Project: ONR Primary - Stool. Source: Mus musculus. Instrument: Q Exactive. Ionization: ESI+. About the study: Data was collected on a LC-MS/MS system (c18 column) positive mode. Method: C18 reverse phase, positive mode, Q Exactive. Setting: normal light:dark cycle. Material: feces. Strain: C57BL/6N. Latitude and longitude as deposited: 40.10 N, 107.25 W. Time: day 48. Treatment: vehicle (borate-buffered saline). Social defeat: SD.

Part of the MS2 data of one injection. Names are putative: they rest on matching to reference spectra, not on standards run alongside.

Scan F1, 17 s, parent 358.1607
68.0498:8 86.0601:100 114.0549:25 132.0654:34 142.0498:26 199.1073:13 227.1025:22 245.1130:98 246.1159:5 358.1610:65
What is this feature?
Likely formula C15H23N3O7 ([M+H]+, ion C15H24N3O7+). Likely class: Carboxylic acids and derivatives.
Peaks: m/z 68.0498 C4H6N+; m/z 86.0601 C4H8NO+; m/z 114.0549 C5H8NO2+; m/z 132.0654 C5H10NO3+; m/z 142.0498 C6H8NO3+; m/z 199.1073 C9H15N2O3+; m/z 227.1025 C10H15N2O4+; m/z 245.1130 C10H17N2O5+; m/z 358.1610 C15H24N3O7+ (precursor)
Possible structures for C15H23N3O7 [M+H]+ (probability): O=C(O)C1CC(O)CN1C(=O)C1CC(O)CN1C(=O)C1CC(O)CN1, p=23%; CCC(=O)NCC(=O)N1CC(O)CC1C(=O)N1CC(O)CC1C(=O)O (in silico), p=4%; not listed, p=73%

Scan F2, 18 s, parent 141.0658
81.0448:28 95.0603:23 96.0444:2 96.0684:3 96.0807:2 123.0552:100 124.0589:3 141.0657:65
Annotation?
Ion formula C6H9N2O2+; adduct and structure open. Likely class: Azoles.
Peaks: m/z 81.0448 C4H5N2+; m/z 95.0603 C5H7N2+; m/z 123.0552 C6H7N2O+; m/z 141.0657 C6H9N2O2+ (precursor)

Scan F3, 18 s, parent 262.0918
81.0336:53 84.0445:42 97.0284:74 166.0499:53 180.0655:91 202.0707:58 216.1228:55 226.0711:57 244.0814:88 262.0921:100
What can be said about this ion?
Ion formula C10H16NO7+; adduct and structure open.
Peaks: m/z 81.0336 C5H5O+; m/z 84.0445 C4H6NO+; m/z 97.0284 C5H5O2+; m/z 166.0499 C8H8NO3+; m/z 180.0655 C9H10NO3+; m/z 202.0707 C8H12NO5+; m/z 226.0711 C10H12NO5+; m/z 244.0814 C10H14NO6+; m/z 262.0921 C10H16NO7+ (precursor)

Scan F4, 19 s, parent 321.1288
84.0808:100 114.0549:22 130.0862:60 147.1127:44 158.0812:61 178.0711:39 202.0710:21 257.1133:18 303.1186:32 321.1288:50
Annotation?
Likely formula C12H20N2O8 ([M+H]+, ion C12H21N2O8+). Likely class: Carboxylic acids and derivatives.
Peaks: m/z 84.0808 C5H10N+; m/z 114.0549 C5H8NO2+; m/z 130.0862 C6H12NO2+; m/z 147.1127 C6H15N2O2+; m/z 158.0812 C7H12NO3+; m/z 178.0711 C6H12NO5+; m/z 202.0710 C8H12NO5+; m/z 257.1133 C11H17N2O5+; m/z 303.1186 C12H19N2O7+; m/z 321.1288 C12H21N2O8+ (precursor)
Possible structures for C12H20N2O8 [M+H]+ (probability): Mugineic acid, O=C(O)C(O)CCNC(C(=O)O)C(O)CN1CCC1C(=O)O, p=14%; not listed, p=86%

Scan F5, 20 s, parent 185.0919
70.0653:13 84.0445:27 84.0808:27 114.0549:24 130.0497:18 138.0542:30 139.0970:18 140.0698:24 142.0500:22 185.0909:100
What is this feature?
Ion formula C8H13N2O3+; adduct and structure open.
Peaks: m/z 70.0653 C4H8N+; m/z 84.0445 C4H6NO+; m/z 84.0808 C5H10N+; m/z 114.0549 C5H8NO2+; m/z 130.0497 C5H8NO3+; m/z 138.0542 C7H8NO2+; m/z 140.0698 C7H10NO2+; m/z 142.0500 C6H8NO3+; m/z 185.0909 C8H13N2O3+ (precursor)

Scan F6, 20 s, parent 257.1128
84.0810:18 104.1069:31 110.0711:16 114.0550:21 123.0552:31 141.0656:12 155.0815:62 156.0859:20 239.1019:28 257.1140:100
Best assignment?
Best ion formula, uncertain: C11H17N2O5+.
Peaks: m/z 84.0810 C5H10N+; m/z 104.1069 C5H14NO+; m/z 114.0550 C5H8NO2+; m/z 123.0552 C6H7N2O+; m/z 141.0656 C6H9N2O2+; m/z 155.0815 C7H11N2O2+; m/z 239.1019 C11H15N2O4+; m/z 257.1140 C11H17N2O5+ (precursor)

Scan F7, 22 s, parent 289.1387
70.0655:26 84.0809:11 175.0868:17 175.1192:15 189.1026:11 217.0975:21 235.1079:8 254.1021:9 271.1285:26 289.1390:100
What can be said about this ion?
Likely formula C12H20N2O6 ([M+H]+, ion C12H21N2O6+). Likely class: Diazines.
Peaks: m/z 70.0655 C4H8N+; m/z 84.0809 C5H10N+; m/z 175.0868 C10H11N2O+; m/z 189.1026 C11H13N2O+; m/z 217.0975 C12H13N2O2+; m/z 235.1079 C12H15N2O3+; m/z 254.1021 C12H16NO5+; m/z 271.1285 C12H19N2O5+; m/z 289.1390 C12H21N2O6+ (precursor)
Possible structures for C12H20N2O6 [M+H]+ (probability): 4-[6-(2,3,4-trihydroxybutyl)pyrazin-2-yl]butane-1,2,3-triol, OCC(O)C(O)Cc1cncc(CC(O)C(O)CO)n1, p=9%; 4-[5-(2,3,4-trihydroxybutyl)pyrazin-2-yl]butane-1,2,3-triol, OCC(O)C(O)Cc1cnc(CC(O)C(O)CO)cn1 (in silico), p=8%; 1-[5-(3,4-dihydroxybutyl)pyrazin-2-yl]butane-1,2,3,4-tetrol, OCC(O)CCc1cnc(C(O)C(O)C(O)CO)cn1, p=4%; not listed, p=79%

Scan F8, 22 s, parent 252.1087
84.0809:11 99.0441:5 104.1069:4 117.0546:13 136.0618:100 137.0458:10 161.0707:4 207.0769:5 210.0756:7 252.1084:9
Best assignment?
[M+H]+ of C10H13N5O3. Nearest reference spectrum Deoxyadenosine, Nc1ncnc2c1ncn2C1CC(O)C(CO)O1; the fit is partial, so an isomer is as likely. Class: Nucleosides, nucleotides, and analogues > Purine nucleosides.
Peaks: m/z 99.0441 C5H7O2+; m/z 117.0546 C5H9O3+; m/z 136.0618 C5H6N5+; m/z 252.1084 C10H14N5O3+ (precursor)

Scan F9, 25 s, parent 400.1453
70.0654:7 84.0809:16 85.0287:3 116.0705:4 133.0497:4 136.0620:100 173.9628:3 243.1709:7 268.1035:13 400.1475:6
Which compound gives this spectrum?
Likely formula C15H21N5O8 ([M+H]+, ion C15H22N5O8+). Likely class: Purine nucleosides.
Peaks: m/z 70.0654 C4H8N+; m/z 84.0809 C5H10N+; m/z 133.0497 C5H9O4+; m/z 136.0620 C5H6N5+; m/z 268.1035 C10H14N5O4+; m/z 400.1475 C15H22N5O8+ (precursor)
Possible structures for C15H21N5O8 [M+H]+ (probability): Nc1ncnc2c1ncn2C1OC(COC2OC(CO)C(O)C2O)C(O)C1O, p=17%; Nc1ncnc2c1ncn2C1OC(CO)C(O)C1OC1OC(CO)C(O)C1O, p=12%; OCC1OC(Nc2ncnc3c2ncn3C2OC(CO)C(O)C2O)C(O)C1O, p=12%; Nc1ncnc2c1ncn2C1OC(CO)C(OC2OC(CO)C(O)C2O)C1O, p=5%; N=c1c2ncn(C3OC(CO)C(O)C3O)c2ncn1C1OC(CO)C(O)C1O, p=3%; not listed, p=51%

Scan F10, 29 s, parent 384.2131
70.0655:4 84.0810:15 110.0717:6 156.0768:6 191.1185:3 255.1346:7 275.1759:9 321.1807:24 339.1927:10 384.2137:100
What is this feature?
Likely formula C18H29N3O6 ([M+H]+, ion C18H30N3O6+). Likely class: Carboxylic acids and derivatives.
Peaks: m/z 70.0655 C4H8N+; m/z 84.0810 C5H10N+; m/z 110.0717 C5H8N3+; m/z 156.0768 C6H10N3O2+; m/z 191.1185 C11H15N2O+; m/z 255.1346 C12H19N2O4+; m/z 275.1759 C16H23N2O2+; m/z 321.1807 C17H25N2O4+; m/z 339.1927 C17H27N2O5+; m/z 384.2137 C18H30N3O6+ (precursor)

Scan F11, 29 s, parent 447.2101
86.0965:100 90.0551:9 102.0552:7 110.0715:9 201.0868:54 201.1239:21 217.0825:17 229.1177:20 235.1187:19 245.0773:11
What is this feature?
Likely formula C18H30N4O9 ([M+H]+, ion C18H31N4O9+). Likely class: Polypeptides.
Peaks: m/z 86.0965 C5H12N+; m/z 90.0551 C3H8NO2+; m/z 102.0552 C4H8NO2+; m/z 110.0715 C5H8N3+; m/z 201.0868 C8H13N2O4+; m/z 201.1239 C9H17N2O3+; m/z 217.0825 C8H13N2O5+; m/z 229.1177 C10H17N2O4+; m/z 245.0773 C9H13N2O6+
Possible structures for C18H30N4O9 [M+H]+ (probability): CCC(C)C(N)C(=O)NC(CC(=O)O)C(=O)NC(CCC(=O)O)C(=O)NC(C)C(=O)O (in silico), p=15%; not listed, p=85%

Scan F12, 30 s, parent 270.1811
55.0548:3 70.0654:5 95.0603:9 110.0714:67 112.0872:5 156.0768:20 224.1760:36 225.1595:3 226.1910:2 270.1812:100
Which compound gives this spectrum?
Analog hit: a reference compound | CCCCCC(CC)NC(Cc1cnc[nH]1)C(=O)O | [M+H]+ | delta +1.9793 | +O -CH2. Formula C13H23N3O3, [M+H]+.
Peaks: m/z 95.0603 C5H7N2+; m/z 110.0714 C5H8N3+; m/z 112.0872 C5H10N3+; m/z 156.0768 C6H10N3O2+; m/z 224.1760 C12H22N3O+; m/z 226.1910 C12H24N3O+; m/z 270.1812 C13H24N3O3+ (precursor)

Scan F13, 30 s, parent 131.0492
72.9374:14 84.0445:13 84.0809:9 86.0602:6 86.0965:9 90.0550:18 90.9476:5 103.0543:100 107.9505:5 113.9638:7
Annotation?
Ion formula C9H7O+; adduct and structure open.
Peaks: m/z 103.0543 C8H7+
Possible structures for C9H8O2 [M+H-H2O]+ (probability): Cinnamic acid, O=C(O)C=Cc1ccccc1, p=14%; not listed, p=86%

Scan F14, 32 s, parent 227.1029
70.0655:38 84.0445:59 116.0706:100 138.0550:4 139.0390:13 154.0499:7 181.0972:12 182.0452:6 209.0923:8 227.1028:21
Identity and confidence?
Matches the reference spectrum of PyroGlu-Pro. Formula C10H14N2O4, ion [M+H]+, structure O=C1CCC(C(=O)N2CCCC2C(=O)O)N1. Belongs to Organic acids and derivatives > Carboxylic acids and derivatives.
Peaks: m/z 70.0655 C4H8N+ pyrrolinium (proline/pyrrolidine immonium); m/z 84.0445 C4H6NO+ (*C1CCC(=O)N1); m/z 116.0706 C5H10NO2+; m/z 138.0550 C7H8NO2+; m/z 139.0390 C7H7O3+; m/z 154.0499 C7H8NO3+; m/z 181.0972 C9H13N2O2+; m/z 182.0452 C8H8NO4+; m/z 209.0923 C10H13N2O3+; m/z 227.1028 C10H15N2O4+ (precursor)

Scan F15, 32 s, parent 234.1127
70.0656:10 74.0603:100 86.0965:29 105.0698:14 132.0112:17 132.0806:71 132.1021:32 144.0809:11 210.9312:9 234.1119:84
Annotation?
Best ion formula, uncertain: C13H16NO3+.
Peaks: m/z 70.0656 C4H8N+; m/z 74.0603 C3H8NO+; m/z 86.0965 C5H12N+; m/z 105.0698 C8H9+; m/z 132.0806 C9H10N+; m/z 144.0809 C10H10N+; m/z 234.1119 C13H16NO3+ (precursor)

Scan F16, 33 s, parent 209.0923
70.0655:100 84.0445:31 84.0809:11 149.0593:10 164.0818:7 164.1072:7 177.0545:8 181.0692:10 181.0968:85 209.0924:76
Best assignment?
Ion formula C10H13N2O3+; adduct and structure open. Likely class: Carboxylic acids and derivatives.
Peaks: m/z 70.0655 C4H8N+; m/z 84.0445 C4H6NO+; m/z 84.0809 C5H10N+; m/z 149.0593 C9H9O2+; m/z 181.0968 C9H13N2O2+; m/z 209.0924 C10H13N2O3+ (precursor)
Possible structures (probability): 1,7-diazatricyclo[7.3.0.03,7]dodecane-2,6,8-trione, O=C1C2CCC(=O)N2C(=O)C2CCCN12 as [M+H]+, p=21%; Cyclo(Pro-Glu), O=C(O)CCC1NC(=O)C2CCCN2C1=O as [M+H-H2O]+, p=10%; PyroGlu-Pro, O=C1CCC(C(=O)N2CCCC2C(=O)O)N1 as [M+H-H2O]+, p=6%; not listed, p=63%

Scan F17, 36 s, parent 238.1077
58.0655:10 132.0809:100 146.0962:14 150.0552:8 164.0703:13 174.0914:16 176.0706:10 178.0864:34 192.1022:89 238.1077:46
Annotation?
Likely formula C12H15NO4 ([M+H]+, ion C12H16NO4+). Likely class: Carboxylic acids and derivatives.
Peaks: m/z 58.0655 C3H8N+; m/z 132.0809 C9H10N+; m/z 146.0962 C10H12N+; m/z 150.0552 C8H8NO2+; m/z 164.0703 C9H10NO2+; m/z 174.0914 C11H12NO+; m/z 176.0706 C10H10NO2+; m/z 178.0864 C10H12NO2+; m/z 192.1022 C11H14NO2+; m/z 238.1077 C12H16NO4+ (precursor)
Possible structures for C12H15NO4 [M+H]+ (probability): 2-(2-carboxyethylamino)-3-phenylpropanoic acid, O=C(O)CCNC(Cc1ccccc1)C(=O)O (in silico), p=22%; not listed, p=78%

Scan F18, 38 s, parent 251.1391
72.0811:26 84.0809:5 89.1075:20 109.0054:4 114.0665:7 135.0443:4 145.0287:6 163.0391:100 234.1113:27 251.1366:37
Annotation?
Level 3: C13H18N2O3 | [M+H]+ | Caffeoyl putrescin or isomer | NCCCCNC(=O)C=Cc1ccc(O)c(O)c1. (Phenylpropanoids and polyketides / Cinnamic acids and derivatives).
Peaks: m/z 72.0811 C4H10N+; m/z 89.1075 C4H13N2+; m/z 135.0443 C8H7O2+; m/z 163.0391 C9H7O3+; m/z 251.1366 C13H19N2O3+ (precursor)

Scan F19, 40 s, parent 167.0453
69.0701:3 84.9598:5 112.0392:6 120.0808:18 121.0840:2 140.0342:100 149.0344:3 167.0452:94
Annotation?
Likely formula C7H6N2O3 ([M+H]+, ion C7H7N2O3+). Likely class: Pyridines and derivatives.
Peaks: m/z 112.0392 C5H6NO2+; m/z 140.0342 C6H6NO3+; m/z 167.0452 C7H7N2O3+ (precursor)

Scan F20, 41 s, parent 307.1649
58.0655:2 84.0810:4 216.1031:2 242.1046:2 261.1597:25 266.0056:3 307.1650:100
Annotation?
Ion formula C16H23N2O4+; adduct and structure open.
Peaks: m/z 58.0655 C3H8N+; m/z 84.0810 C5H10N+; m/z 261.1597 C15H21N2O2+; m/z 307.1650 C16H23N2O4+ (precursor)

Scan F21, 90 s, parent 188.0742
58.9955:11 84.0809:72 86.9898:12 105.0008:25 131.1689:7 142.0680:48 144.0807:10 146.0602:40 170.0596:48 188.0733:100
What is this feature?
Ion formula C8H14NO2S+; adduct and structure open. Likely class: Carboxylic acids and derivatives.
Peaks: m/z 58.9955 C2H3S+; m/z 84.0809 C5H10N+; m/z 86.9898 C3H3OS+; m/z 105.0008 C3H5O2S+; m/z 142.0680 C7H12NS+; m/z 188.0733 C8H14NO2S+ (precursor)
Possible structures for C8H13NO2S [M+H]+ (probability): CC(C)CC1=NC(C(=O)O)CS1, p=17%; CCCCC1=NC(C(=O)O)CS1 (in silico), p=16%; 2-butan-2-yl-4,5-dihydro-1,3-thiazole-4-carboxylic acid, CCC(C)C1=NC(C(=O)O)CS1, p=10%; 2-tert-butyl-4,5-dihydro-1,3-thiazole-4-carboxylic acid, CC(C)(C)C1=NC(C(=O)O)CS1, p=4%; not listed, p=53%

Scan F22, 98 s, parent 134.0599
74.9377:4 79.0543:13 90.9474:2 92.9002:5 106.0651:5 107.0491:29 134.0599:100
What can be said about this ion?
Ion formula C8H8NO+; adduct and structure open.
Peaks: m/z 79.0543 C6H7+; m/z 106.0651 C7H8N+; m/z 107.0491 C7H7O+; m/z 134.0599 C8H8NO+ (precursor)

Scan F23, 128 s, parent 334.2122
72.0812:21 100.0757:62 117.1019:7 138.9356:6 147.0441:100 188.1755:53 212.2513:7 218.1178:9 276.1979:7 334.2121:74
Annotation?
Likely formula C18H27N3O3 ([M+H]+, ion C18H28N3O3+). Likely class: Cinnamic acids and derivatives.
Peaks: m/z 72.0812 C4H10N+; m/z 100.0757 C5H10NO+; m/z 117.1019 C5H13N2O+; m/z 147.0441 C9H7O2+; m/z 188.1755 C9H22N3O+; m/z 218.1178 C13H16NO2+; m/z 334.2121 C18H28N3O3+ (precursor)
Possible structures for C18H27N3O3 [M+H]+ (probability): CC(=O)NCCCNCCCCNC(=O)C=Cc1ccc(O)cc1 (in silico), p=19%; not listed, p=81%

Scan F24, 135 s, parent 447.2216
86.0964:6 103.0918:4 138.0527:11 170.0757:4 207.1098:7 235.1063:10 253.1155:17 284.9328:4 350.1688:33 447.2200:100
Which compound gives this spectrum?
Likely formula C20H32N4O6 ([M+Na]+, ion C20H32N4NaO6+). Likely class: Polypeptides.
Peaks: m/z 86.0964 C5H12N+; m/z 138.0527 C5H9NNaO2+; m/z 207.1098 C9H16N2NaO2+; m/z 235.1063 C10H16N2NaO3+; m/z 350.1688 C15H25N3NaO5+; m/z 447.2200 C20H32N4NaO6+ (precursor)

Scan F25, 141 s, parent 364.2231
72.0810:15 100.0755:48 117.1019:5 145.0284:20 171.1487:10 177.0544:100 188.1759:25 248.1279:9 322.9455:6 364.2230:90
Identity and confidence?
Likely formula C19H29N3O4 ([M+H]+, ion C19H30N3O4+).
Peaks: m/z 72.0810 C4H10N+; m/z 100.0755 C5H10NO+; m/z 117.1019 C5H13N2O+; m/z 145.0284 C9H5O2+; m/z 171.1487 C9H19N2O+; m/z 177.0544 C10H9O3+; m/z 188.1759 C9H22N3O+; m/z 248.1279 C14H18NO3+; m/z 364.2230 C19H30N3O4+ (precursor)
Possible structures for C19H29N3O4 [M+H]+ (probability): COc1cc(C=CC(=O)NCCCCNCCCNC(C)=O)ccc1O (in silico), p=17%; not listed, p=83%

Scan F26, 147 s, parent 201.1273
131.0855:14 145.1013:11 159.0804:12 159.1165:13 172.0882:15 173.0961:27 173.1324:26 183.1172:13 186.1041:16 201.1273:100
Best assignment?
Ion formula C14H17O+; adduct and structure open.
Peaks: m/z 131.0855 C10H11+; m/z 145.1013 C11H13+; m/z 159.0804 C11H11O+; m/z 159.1165 C12H15+; m/z 172.0882 C12H12O+•; m/z 173.0961 C12H13O+; m/z 173.1324 C13H17+; m/z 183.1172 C14H15+; m/z 186.1041 C13H14O+•; m/z 201.1273 C14H17O+ (precursor)

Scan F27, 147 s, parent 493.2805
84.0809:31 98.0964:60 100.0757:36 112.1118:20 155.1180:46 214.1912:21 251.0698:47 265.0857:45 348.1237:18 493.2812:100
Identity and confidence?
Likely formula C28H36N4O4 ([M+H]+, ion C28H37N4O4+).
Peaks: m/z 84.0809 C5H10N+; m/z 98.0964 C6H12N+; m/z 100.0757 C5H10NO+; m/z 112.1118 C7H14N+; m/z 155.1180 C8H15N2O+; m/z 214.1912 C11H24N3O+; m/z 251.0698 C16H11O3+; m/z 265.0857 C17H13O3+; m/z 348.1237 C21H18NO4+; m/z 493.2812 C28H37N4O4+ (precursor)
Possible structures for C28H36N4O4 [M+H]+ (probability): O=C1C2c3cc(ccc3OC2c2ccc(O)cc2)C2CC(O)=NCCCN1CCCCNCCCN2, p=28%; O=C1CC2NCCCNCCCCN(CCCN1)C(=O)C=Cc1ccc(O)c(c1)Oc1ccc2cc1, p=17%; O=C1CC2NCCCCNCCCN(CCCN1)C(=O)C1c3cc2ccc3OC1c1ccc(O)cc1, p=5%; O=C1CC2NCCCNCCCCN(CCCN1)C(=O)C1c3c(cccc32)OC1c1ccc(O)cc1, p=4%; not listed, p=46%

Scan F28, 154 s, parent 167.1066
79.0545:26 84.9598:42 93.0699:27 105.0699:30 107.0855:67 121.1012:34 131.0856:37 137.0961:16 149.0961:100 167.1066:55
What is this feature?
Ion formula C10H15O2+; adduct and structure open.
Peaks: m/z 79.0545 C6H7+; m/z 93.0699 C7H9+; m/z 105.0699 C8H9+; m/z 107.0855 C8H11+; m/z 121.1012 C9H13+; m/z 131.0856 C10H11+; m/z 137.0961 C9H13O+; m/z 149.0961 C10H13O+; m/z 167.1066 C10H15O2+ (precursor)

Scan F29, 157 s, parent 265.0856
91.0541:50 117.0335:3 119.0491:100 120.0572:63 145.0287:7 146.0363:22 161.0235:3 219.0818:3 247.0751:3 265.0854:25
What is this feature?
Ion formula C17H13O3+; adduct and structure open.
Peaks: m/z 91.0541 C7H7+; m/z 119.0491 C8H7O+; m/z 120.0572 C8H8O+•; m/z 145.0287 C9H5O2+; m/z 146.0363 C9H6O2+•; m/z 265.0854 C17H13O3+ (precursor)

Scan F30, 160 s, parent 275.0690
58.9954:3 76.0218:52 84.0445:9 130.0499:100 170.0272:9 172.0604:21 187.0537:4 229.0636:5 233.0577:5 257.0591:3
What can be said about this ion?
Ion formula C10H15N2O5S+; adduct and structure open. Likely class: Carboxylic acids and derivatives.
Peaks: m/z 76.0218 C2H6NS+; m/z 84.0445 C4H6NO+; m/z 130.0499 C5H8NO3+; m/z 170.0272 C7H8NO2S+; m/z 172.0604 C7H10NO4+; m/z 229.0636 C9H13N2O3S+
